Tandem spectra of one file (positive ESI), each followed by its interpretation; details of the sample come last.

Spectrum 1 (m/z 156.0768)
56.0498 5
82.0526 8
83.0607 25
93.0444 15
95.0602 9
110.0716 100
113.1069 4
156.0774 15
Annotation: [M+H]+ of histidine (C6H9N3O2); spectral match. NC(Cc1c[nH]cn1)C(=O)O. Belongs to Carboxylic acids and derivatives. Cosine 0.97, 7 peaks. RT = 13.8 min.
Peak formulas, by exact mass: m/z 156.0774 C6H10N3O2+ precursor; m/z 110.0716 C5H8N3+ histidine immonium; m/z 95.0602 C5H7N2+ loss of CH3NO2; m/z 93.0444 C5H5N2+ loss of CH5NO2; m/z 83.0607 C4H7N2+ (*Cc1c[nH]cn1); m/z 56.0498 C3H6N+

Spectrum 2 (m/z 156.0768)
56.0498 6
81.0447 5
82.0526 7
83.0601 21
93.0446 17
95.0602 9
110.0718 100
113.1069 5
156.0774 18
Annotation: [M+H]+ of histidine (C6H9N3O2); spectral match. NC(Cc1c[nH]cn1)C(=O)O. Belongs to Carboxylic acids and derivatives. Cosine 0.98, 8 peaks. RT = 14.1 min.
Peak formulas, by exact mass: m/z 156.0774 C6H10N3O2+ precursor; m/z 110.0718 C5H8N3+ histidine immonium; m/z 95.0602 C5H7N2+ loss of CH3NO2; m/z 93.0446 C5H5N2+ loss of CH5NO2; m/z 83.0601 C4H7N2+ (*Cc1c[nH]cn1); m/z 81.0447 C4H5N2+ (*Cc1c[nH]cn1); m/z 56.0498 C3H6N+

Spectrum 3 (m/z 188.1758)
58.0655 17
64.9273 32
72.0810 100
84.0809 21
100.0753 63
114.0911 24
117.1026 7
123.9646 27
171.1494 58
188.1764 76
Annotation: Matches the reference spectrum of N1-Acetylspermidine. Formula C9H21N3O, ion [M+H]+, structure CC(=O)NCCCNCCCCN. Belongs to Carboximidic acids and derivatives. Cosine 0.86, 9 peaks. RT = 14.2 min.
Peak formulas, by exact mass: m/z 188.1764 C9H22N3O+ precursor; m/z 171.1494 C9H19N2O+ loss of NH3; m/z 117.1026 C5H13N2O+ (*NCCCNC(C)=O); m/z 114.0911 C6H12NO+ loss of C3H10N2; m/z 100.0753 C5H10NO+ (*CCCNC(C)=O); m/z 84.0809 C5H10N+; m/z 72.0810 C4H10N+ (*CCCCN); m/z 58.0655 C3H8N+

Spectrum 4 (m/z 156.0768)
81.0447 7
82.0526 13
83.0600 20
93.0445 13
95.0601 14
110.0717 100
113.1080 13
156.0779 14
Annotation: Level 2: histidine | C6H9N3O2 | [M+H]+ | C(N)(Cc1c[nH]cn1)C(=O)O. (Organic acids and derivatives > Carboxylic acids and derivatives). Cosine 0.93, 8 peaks. RT = 14.5 min.
Peak formulas, by exact mass: m/z 156.0779 C6H10N3O2+ precursor; m/z 110.0717 C5H8N3+ histidine immonium; m/z 95.0601 C5H7N2+ loss of CH3NO2; m/z 93.0445 C5H5N2+ loss of CH5NO2; m/z 83.0600 C4H7N2+ (*Cc1c[nH]cn1); m/z 81.0447 C4H5N2+ (*Cc1c[nH]cn1)

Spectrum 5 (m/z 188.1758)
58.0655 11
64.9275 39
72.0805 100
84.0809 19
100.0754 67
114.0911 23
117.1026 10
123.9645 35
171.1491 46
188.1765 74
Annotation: Tentative: N1-Acetylspermidine (C9H21N3O, [M+H]+), CC(=O)NCCCNCCCCN, or a close isomer. Compound class: Organic acids and derivatives > Carboximidic acids and derivatives. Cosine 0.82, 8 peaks. RT = 14.7 min.
Peak formulas, by exact mass: m/z 188.1765 C9H22N3O+ precursor; m/z 171.1491 C9H19N2O+ loss of NH3; m/z 117.1026 C5H13N2O+ loss of C4H9N; m/z 114.0911 C6H12NO+ loss of C3H10N2; m/z 100.0754 C5H10NO+ loss of C4H12N2; m/z 84.0809 C5H10N+; m/z 72.0805 C4H10N+; m/z 58.0655 C3H8N+

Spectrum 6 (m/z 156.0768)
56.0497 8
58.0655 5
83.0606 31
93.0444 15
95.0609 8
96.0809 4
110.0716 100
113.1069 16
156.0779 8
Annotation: [M+H]+, C6H9N3O2, NC(Cc1c[nH]cn1)C(=O)O, histidine [level 2]. Belongs to Organic acids and derivatives / Carboxylic acids and derivatives. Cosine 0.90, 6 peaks. RT = 14.8 min.
Peak formulas, by exact mass: m/z 156.0779 C6H10N3O2+ precursor; m/z 110.0716 C5H8N3+ histidine immonium; m/z 95.0609 C5H7N2+ loss of CH3NO2; m/z 93.0444 C5H5N2+ loss of CH5NO2; m/z 83.0606 C4H7N2+ (*Cc1c[nH]cn1); m/z 56.0497 C3H6N+

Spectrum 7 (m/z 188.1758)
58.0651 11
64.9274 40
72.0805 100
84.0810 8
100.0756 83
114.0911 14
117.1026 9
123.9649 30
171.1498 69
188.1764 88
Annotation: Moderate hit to N1-Acetylspermidine, CC(=O)NCCCNCCCCN; C9H21N3O as [M+H]+. The formula is firmer than the structure. (Carboximidic acids and derivatives). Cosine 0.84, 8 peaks. RT = 15.0 min.
Peak formulas, by exact mass: m/z 188.1764 C9H22N3O+ precursor; m/z 171.1498 C9H19N2O+ loss of NH3; m/z 117.1026 C5H13N2O+ loss of C4H9N; m/z 114.0911 C6H12NO+ loss of C3H10N2; m/z 100.0756 C5H10NO+ loss of C4H12N2; m/z 84.0810 C5H10N+; m/z 72.0805 C4H10N+; m/z 58.0651 C3H8N+

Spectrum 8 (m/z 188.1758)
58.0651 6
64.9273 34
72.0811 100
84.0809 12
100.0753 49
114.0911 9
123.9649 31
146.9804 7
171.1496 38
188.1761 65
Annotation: Level 3: C9H21N3O | [M+H]+ | N1-Acetylspermidine or isomer | CC(=O)NCCCNCCCCN. (Organic acids and derivatives > Carboximidic acids and derivatives). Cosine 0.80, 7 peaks. RT = 15.3 min.
Peak formulas, by exact mass: m/z 188.1761 C9H22N3O+ precursor; m/z 171.1496 C9H19N2O+ loss of NH3; m/z 114.0911 C6H12NO+ loss of C3H10N2; m/z 100.0753 C5H10NO+ loss of C4H12N2; m/z 84.0809 C5H10N+; m/z 72.0811 C4H10N+; m/z 58.0651 C3H8N+

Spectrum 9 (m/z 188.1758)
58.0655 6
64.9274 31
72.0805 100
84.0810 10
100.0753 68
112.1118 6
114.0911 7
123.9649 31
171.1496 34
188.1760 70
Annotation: Tentative: N1-Acetylspermidine (C9H21N3O, [M+H]+), CC(=O)NCCCNCCCCN, or a close isomer. Belongs to Carboximidic acids and derivatives. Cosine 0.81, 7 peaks. RT = 15.5 min.
Peak formulas, by exact mass: m/z 188.1760 C9H22N3O+ precursor; m/z 171.1496 C9H19N2O+ loss of NH3; m/z 114.0911 C6H12NO+ loss of C3H10N2; m/z 112.1118 C7H14N+ loss of C2H8N2O; m/z 100.0753 C5H10NO+ loss of C4H12N2; m/z 84.0810 C5H10N+; m/z 72.0805 C4H10N+; m/z 58.0655 C3H8N+

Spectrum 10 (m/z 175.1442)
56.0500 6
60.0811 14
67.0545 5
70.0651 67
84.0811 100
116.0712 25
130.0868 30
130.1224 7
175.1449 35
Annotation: [M+H]+ of C8H18N2O2. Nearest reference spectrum N6,N6-Dimethyllysine, O=C(O)C(N)CCCCN(C)C; the fit is partial, so an isomer is as likely. Class: Carboxylic acids and derivatives. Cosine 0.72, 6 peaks. RT = 15.8 min.
Peak formulas, by exact mass: m/z 175.1449 C8H19N2O2+ precursor; m/z 130.1224 C7H16NO+ loss of CH3NO; m/z 130.0868 C6H12NO2+ loss of C2H7N; m/z 84.0811 C5H10N+ loss of C3H9NO2; m/z 67.0545 C5H7+; m/z 56.0500 C3H6N+

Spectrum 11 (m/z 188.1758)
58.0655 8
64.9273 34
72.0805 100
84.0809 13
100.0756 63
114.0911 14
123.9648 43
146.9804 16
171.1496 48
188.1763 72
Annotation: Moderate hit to N1-Acetylspermidine, N(CCCNCCCCN)C(C)=O; C9H21N3O as [M+H]+. The formula is firmer than the structure. Compound class: Carboximidic acids and derivatives. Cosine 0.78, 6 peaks. RT = 15.8 min.
Peak formulas, by exact mass: m/z 188.1763 C9H22N3O+ precursor; m/z 171.1496 C9H19N2O+ loss of NH3; m/z 114.0911 C6H12NO+ loss of C3H10N2; m/z 100.0756 C5H10NO+ loss of C4H12N2; m/z 84.0809 C5H10N+; m/z 72.0805 C4H10N+; m/z 58.0655 C3H8N+

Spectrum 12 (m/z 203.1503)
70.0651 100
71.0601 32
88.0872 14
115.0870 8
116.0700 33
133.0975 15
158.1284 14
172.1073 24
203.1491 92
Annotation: Neutral formula C8H18N4O2 ([M+H]+); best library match Symmetric dimethylarginine, SMILES CN=C(NC)NCCCC(N)C(=O)O. Could also be N,N-dimethylarginine (CN(C)C(=N)NCCCC(N)C(=O)O). Compound class: Carboxylic acids and derivatives. RT = 16.0 min.
Peak formulas, by exact mass: m/z 203.1491 C8H19N4O2+ precursor; m/z 172.1073 C7H14N3O2+ loss of CH5N; m/z 158.1284 C7H16N3O+ loss of CH3NO; m/z 133.0975 C5H13N2O2+ loss of C3H6N2; m/z 116.0700 C5H10NO2+ loss of C3H9N3; m/z 115.0870 C5H11N2O+ loss of C3H8N2O; m/z 88.0872 C3H10N3+; m/z 71.0601 C3H7N2+; m/z 70.0651 C4H8N+

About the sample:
Organism or sample type: Homo sapiens
Acquired on: Q Exactive
Study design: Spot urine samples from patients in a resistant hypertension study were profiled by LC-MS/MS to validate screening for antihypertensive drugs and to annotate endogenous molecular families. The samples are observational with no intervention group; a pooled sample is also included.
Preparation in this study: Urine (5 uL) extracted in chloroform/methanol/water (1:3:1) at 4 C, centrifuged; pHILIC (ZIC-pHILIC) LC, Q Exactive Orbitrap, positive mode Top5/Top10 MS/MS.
Clinical group: resistant hypertension patients
Material: urine
Method: pHILIC, Q Exactive, positive mode MS/MS
Smoking: NonSmoker
Extract: chloroform/methanol/water (1:3:1)
Project: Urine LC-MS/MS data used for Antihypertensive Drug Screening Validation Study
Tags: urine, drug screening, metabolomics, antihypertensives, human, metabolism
